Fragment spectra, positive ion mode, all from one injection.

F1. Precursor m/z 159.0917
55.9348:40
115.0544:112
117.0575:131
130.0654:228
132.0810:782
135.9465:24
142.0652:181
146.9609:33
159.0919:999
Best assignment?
Ion C10H11N2+, likely [M+H]+ of C10H10N2; structure open. Confidence 0.81. Retention 345 s.
Candidates for C10H10N2 [M+H]+, with the chance of each: 1,2,3,4-tetrahydropyrrolo[2,3-b]indole, c1ccc2c3c([nH]c2c1)NCC3: 15%; not listed: 85%
Peak assignments: 115.0544 = C9H7+ (CH4N2 lost); 117.0575 = C8H7N+•; 130.0654 = C9H8N+ (CH3N lost); 132.0810 = C9H10N+ (HCN lost); 142.0652 = C10H8N+ (NH3 lost); 159.0919 = C10H11N2+ precursor

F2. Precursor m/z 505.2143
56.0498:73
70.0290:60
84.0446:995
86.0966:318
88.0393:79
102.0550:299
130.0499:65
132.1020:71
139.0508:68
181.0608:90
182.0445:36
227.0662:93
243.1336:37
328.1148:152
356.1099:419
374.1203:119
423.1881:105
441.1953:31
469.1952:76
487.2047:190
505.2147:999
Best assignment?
Ion C20H33N4O11+, likely [M+H]+ of C20H32N4O11; structure open. Confidence 0.97. Retention 349 s.
Candidates for C20H32N4O11 [M+H]+, with the chance of each: CC(C)CC(NC(=O)C(CCC(=O)O)NC(=O)C(CC(=O)O)NC(=O)C(N)CCC(=O)O)C(=O)O (in silico): 7%; CCC(C)C(NC(=O)C(CCC(=O)O)NC(=O)C(CC(=O)O)NC(=O)C(N)CCC(=O)O)C(=O)O (in silico): 4%; not listed: 89%
Peak assignments: 56.0498 = C3H6N+; 70.0290 = C3H4NO+; 84.0446 = C4H6NO+; 86.0966 = C5H12N+; 88.0393 = C3H6NO2+; 102.0550 = C4H8NO2+; 130.0499 = C5H8NO3+; 132.1020 = C6H14NO2+; 139.0508 = C6H7N2O2+; 181.0608 = C8H9N2O3+; 227.0662 = C9H11N2O5+; 328.1148 = C13H18N3O7+; 356.1099 = C14H18N3O8+; 374.1203 = C14H20N3O9+; 423.1881 = C19H27N4O7+ (CH6O4 lost); 469.1952 = C20H29N4O9+ (2 H2O lost); 487.2047 = C20H31N4O10+ (H2O lost); 505.2147 = C20H33N4O11+ precursor

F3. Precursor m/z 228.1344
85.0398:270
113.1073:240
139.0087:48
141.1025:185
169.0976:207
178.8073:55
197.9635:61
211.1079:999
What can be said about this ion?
Ion C10H18N3O3+, likely [M+H]+ of C10H17N3O3; structure open. Confidence 0.88. Retention 354 s.
Candidates for C10H17N3O3 [M+H]+, with the chance of each: Cordycedipeptide A, CCC(C)C1NC(=O)C(CC(N)=O)NC1=O: 39%; CC(C)CC1NC(=O)C(CC(N)=O)NC1=O: 20%; not listed: 41%
Peak assignments: 85.0398 = C3H5N2O+; 113.1073 = C6H13N2+; 141.1025 = C7H13N2O+ (C3H5NO2 lost); 169.0976 = C8H13N2O2+ (C2H5NO lost); 211.1079 = C10H15N2O3+ (NH3 lost)

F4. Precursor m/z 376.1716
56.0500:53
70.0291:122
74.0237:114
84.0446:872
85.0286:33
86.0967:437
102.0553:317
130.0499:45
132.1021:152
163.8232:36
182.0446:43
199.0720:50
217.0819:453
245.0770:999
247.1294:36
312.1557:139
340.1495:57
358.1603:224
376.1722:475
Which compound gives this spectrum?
Ion C15H26N3O8+, likely [M+H]+ of C15H25N3O8; structure open. Confidence 0.94. Retention 356 s.
Candidates for C15H25N3O8 [M+H]+, with the chance of each: Asp-Glu-Ile, CCC(C)C(NC(=O)C(CCC(=O)O)NC(=O)C(N)CC(=O)O)C(=O)O: 9%; Asp-Glu-Leu, CC(C)CC(NC(=O)C(CCC(=O)O)NC(=O)C(N)CC(=O)O)C(=O)O: 8%; not listed: 83%
Peak assignments: 56.0500 = C3H6N+; 70.0291 = C3H4NO+; 74.0237 = C2H4NO2+; 84.0446 = C4H6NO+; 86.0967 = C5H12N+; 102.0553 = C4H8NO2+; 130.0499 = C5H8NO3+; 132.1021 = C6H14NO2+; 182.0446 = C8H8NO4+; 199.0720 = C8H11N2O4+; 217.0819 = C8H13N2O5+; 245.0770 = C9H13N2O6+; 312.1557 = C14H22N3O5+ (CH2O2 + H2O lost); 376.1722 = C15H26N3O8+ precursor

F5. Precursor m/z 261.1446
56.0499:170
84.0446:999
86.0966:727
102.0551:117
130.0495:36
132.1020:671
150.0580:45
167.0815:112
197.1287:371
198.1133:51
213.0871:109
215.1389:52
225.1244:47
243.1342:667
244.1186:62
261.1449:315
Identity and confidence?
Level 3: related to the [M+H]+ ion of Gamma-Glutamylalanine, CC(NC(=O)CCC(N)C(=O)O)C(=O)O, with +C3H6 (+42.0470 Da). (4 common, 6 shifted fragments) Ion C11H21N2O5+, neutral C11H20N2O5. The link is tentative. Retention 359 s.
Peak assignments: 56.0499 = C3H6N+; 84.0446 = C4H6NO+; 86.0966 = C5H12N+; 102.0551 = C4H8NO2+; 130.0495 = C5H8NO3+; 132.1020 = C6H14NO2+; 198.1133 = C10H16NO3+ (CH5NO2 lost); 215.1389 = C10H19N2O3+ (CH2O2 lost); 243.1342 = C11H19N2O4+ (H2O lost); 244.1186 = C11H18NO5+ (NH3 lost); 261.1449 = C11H21N2O5+ precursor

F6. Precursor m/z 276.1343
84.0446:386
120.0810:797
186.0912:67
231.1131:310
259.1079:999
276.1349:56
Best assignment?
The ion is C14H18N3O3+. Confidence 1.00. Retention 363 s.
Candidates for C14H17N3O3 [M+H]+, with the chance of each: Cyclo(S-Phe-S-Gln), NC(=O)CCC1NC(=O)C(Cc2ccccc2)NC1=O: 30%; not listed: 70%
Peak assignments: 84.0446 = C4H6NO+; 120.0810 = C8H10N+; 186.0912 = C12H12NO+ (C2H6N2O2 lost); 231.1131 = C13H15N2O2+ (CH3NO lost); 259.1079 = C14H15N2O3+ (NH3 lost); 276.1349 = C14H18N3O3+ precursor

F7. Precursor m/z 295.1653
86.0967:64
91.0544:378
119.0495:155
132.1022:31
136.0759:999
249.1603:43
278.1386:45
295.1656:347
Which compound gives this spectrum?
H-Tyr-Leu-OH, CC(C)CC(NC(=O)C(N)Cc1ccc(O)cc1)C(=O)O or a close isomer (C15H22N2O4, [M+H]+). Confidence 0.94. Retention 365 s.
Candidates for C15H22N2O4 [M+H]+, with the chance of each: H-Tyr-Leu-OH, CC(C)CC(NC(=O)C(N)Cc1ccc(O)cc1)C(=O)O: 20%; H-Tyr-Ile-OH, CCC(C)C(NC(=O)C(N)Cc1ccc(O)cc1)C(=O)O: 9%; not listed: 71%
Peak assignments: 86.0967 = C5H12N+; 91.0544 = C7H7+; 119.0495 = C8H7O+; 136.0759 = C8H10NO+; 249.1603 = C14H21N2O2+ (CH2O2 lost); 278.1386 = C15H20NO4+ (NH3 lost); 295.1656 = C15H23N2O4+ precursor

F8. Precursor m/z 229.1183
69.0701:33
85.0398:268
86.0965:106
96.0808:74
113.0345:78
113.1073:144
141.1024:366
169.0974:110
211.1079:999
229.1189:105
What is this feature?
Ion C10H17N2O4+, likely [M+H]+ of C10H16N2O4; structure open. Confidence 0.99. Retention 379 s.
Candidates for C10H16N2O4 [M+H]+, with the chance of each: CC(C)CC1NC(=O)C(CC(=O)O)NC1=O: 21%; 2-(5-butan-2-yl-3,6-dioxopiperazin-2-yl)acetic acid, CCC(C)C1NC(=O)C(CC(=O)O)NC1=O (in silico): 4%; not listed: 75%
Peak assignments: 85.0398 = C3H5N2O+; 86.0965 = C5H12N+; 96.0808 = C6H10N+; 113.0345 = C4H5N2O2+; 113.1073 = C6H13N2+; 141.1024 = C7H13N2O+ (C3H4O3 lost); 169.0974 = C8H13N2O2+ (C2H4O2 lost); 211.1079 = C10H15N2O3+ (H2O lost); 229.1189 = C10H17N2O4+ precursor

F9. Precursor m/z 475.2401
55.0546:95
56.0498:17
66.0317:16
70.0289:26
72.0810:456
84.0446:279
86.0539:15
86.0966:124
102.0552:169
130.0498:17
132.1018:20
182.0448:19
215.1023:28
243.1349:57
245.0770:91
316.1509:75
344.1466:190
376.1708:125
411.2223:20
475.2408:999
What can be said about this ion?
Ion C20H35N4O9+, likely [M+H]+ of C20H34N4O9; structure open. Confidence 0.91. Retention 385 s.
Peak assignments: 55.0546 = C4H7+; 70.0289 = C3H4NO+; 72.0810 = C4H10N+; 84.0446 = C4H6NO+; 86.0966 = C5H12N+; 102.0552 = C4H8NO2+; 132.1018 = C6H14NO2+; 182.0448 = C8H8NO4+; 215.1023 = C9H15N2O4+; 243.1349 = C11H19N2O4+; 245.0770 = C9H13N2O6+; 316.1509 = C13H22N3O6+; 344.1466 = C14H22N3O7+; 475.2408 = C20H35N4O9+ precursor

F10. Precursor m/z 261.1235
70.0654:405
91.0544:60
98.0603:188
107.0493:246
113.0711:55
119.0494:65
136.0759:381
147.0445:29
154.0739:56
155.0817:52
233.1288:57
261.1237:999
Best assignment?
C14H16N2O3, seen as [M+H]+. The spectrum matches cyclo(tyrosyl-prolyl), O=C1C(Cc2ccc(O)cc2)N=C(O)C2CCCN12 (MSI level 2). Retention 387 s.
Peak assignments: 70.0654 = C4H8N+ pyrrolinium (proline/pyrrolidine immonium); 98.0603 = C5H8NO+; 107.0493 = C7H7O+ hydroxybenzyl; 113.0711 = C5H9N2O+; 119.0494 = C8H7O+; 136.0759 = C8H10NO+ tyrosine immonium; 147.0445 = C9H7O2+; 154.0739 = C7H10N2O2+•; 155.0817 = C7H11N2O2+ (piece *C1N=C(O)C2CCCN2C1=O); 233.1288 = C13H17N2O2+ (CO lost); 261.1237 = C14H17N2O3+ precursor

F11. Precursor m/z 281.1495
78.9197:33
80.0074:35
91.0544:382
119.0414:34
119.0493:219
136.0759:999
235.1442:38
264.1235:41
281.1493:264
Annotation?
C14H20N2O4, [M+H]+: Tyrosyl-Valine or an isomer (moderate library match). CC(C)C(NC(=O)C(N)Cc1ccc(O)cc1)C(=O)O. Retention 398 s.
Peak assignments: 91.0544 = C7H7+; 119.0493 = C8H7O+; 136.0759 = C8H10NO+; 235.1442 = C13H19N2O2+ (CH2O2 lost); 264.1235 = C14H18NO4+ (NH3 lost); 281.1493 = C14H21N2O4+ precursor

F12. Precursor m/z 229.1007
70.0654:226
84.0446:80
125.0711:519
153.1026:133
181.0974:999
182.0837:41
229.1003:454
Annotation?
The ion is C10H17N2O2S+. Confidence 1.00. Retention 423 s.
Peak assignments: 70.0654 = C4H8N+; 84.0446 = C4H6NO+; 125.0711 = C6H9N2O+; 153.1026 = C8H13N2O+ (C2H4OS lost); 181.0974 = C9H13N2O2+ (CH4S lost); 229.1003 = C10H17N2O2S+ precursor

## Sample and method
Species: Camellia sinensis
Mass spectrometer: Thermo Q-Exactive Focus
Material: dark tea leaves
Data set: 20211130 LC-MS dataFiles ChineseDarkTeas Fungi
